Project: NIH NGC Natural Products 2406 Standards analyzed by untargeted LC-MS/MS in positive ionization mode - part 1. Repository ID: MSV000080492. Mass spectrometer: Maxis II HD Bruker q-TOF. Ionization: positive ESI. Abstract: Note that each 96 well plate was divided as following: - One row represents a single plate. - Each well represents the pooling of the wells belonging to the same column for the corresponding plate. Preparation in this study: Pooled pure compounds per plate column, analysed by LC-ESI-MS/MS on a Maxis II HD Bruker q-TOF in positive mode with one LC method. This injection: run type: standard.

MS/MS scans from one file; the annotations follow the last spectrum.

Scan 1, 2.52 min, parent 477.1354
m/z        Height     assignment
254.0564   28
255.0584   4
282.0513   32
283.0550   6
300.0620   12
315.0856   100        C17H15O6+ (loss of C6H10O5)
316.0891   15
477.1397   5          C23H25O11+ precursor
Scan 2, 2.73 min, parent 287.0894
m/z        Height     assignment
91.0529    7          C7H7+ (loss of C9H8O5)
103.0534   18         C8H7+ (loss of C8H8O5)
105.0433   5
111.0442   5          C6H7O2+ (loss of C10H8O3)
124.0135   5
138.0300   11
152.0099   13
152.0619   27
153.0662   41
167.0334   100        C8H7O4+ (loss of C8H8O)
181.0610   15
198.0648   4
209.0592   94         C14H9O2+ (loss of C2H6O3)
210.0615   9
213.0902   41         C14H13O2+ (loss of C2H2O3)
226.0623   7
241.0861   57         C15H13O3+ (loss of CH2O2)
254.0577   7
269.0805   20         C16H13O4+ (loss of H2O)
270.0828   4
287.0882   8          C16H15O5+ precursor
Scan 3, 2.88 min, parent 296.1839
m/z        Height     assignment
79.0522    4
91.0553    12         C7H7+
95.0469    5
99.0811    4          C6H11O+ (loss of C10H15NO3)
105.0691   9          C8H9+ (loss of C8H17NO4)
107.0853   10         C8H11+ (loss of C8H15NO4)
109.0677   7
121.0621   6
121.1017   8          C9H13+ (loss of C7H13NO4)
123.0436   10         C7H7O2+ (loss of C9H19NO2)
135.0802   35         C9H11O+ (loss of C7H15NO3)
145.0640   4          C10H9O+ (loss of C6H17NO3)
149.0596   5          C9H9O2+ (loss of C7H17NO2)
159.0800   20         C11H11O+ (loss of C5H15NO3)
163.0749   33         C10H11O2+ (loss of C6H15NO2)
173.0973   5
189.0956   4
191.1445   10         C13H19O+ (loss of C3H7NO3)
201.1262   10         C14H17O+ (loss of C2H9NO3)
205.1175   5
219.1386   29         C14H19O2+ (loss of C2H7NO2)
229.1219   12         C15H17O2+ (loss of CH9NO2)
247.1338   100        C15H19O3+ (loss of CH7NO)
248.1355   13

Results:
1 (477.1354): [M+H]+ of C23H24O11: linaroside, COc1ccc(-c2cc(=O)c3c(O)c(OC)c(OC4OC(CO)C(O)C(O)C4O)cc3o2)cc1, or an isomer much like it. Likely class: Flavonoids. Estimated probability 0.99.
2 (287.0894): Likely formula C16H14O5 ([M+H]+, ion C16H15O5+). Likely class: Flavonoids.
3 (296.1839): Likely formula C16H22O4 ([M+NH4]+, ion C16H26NO4+).
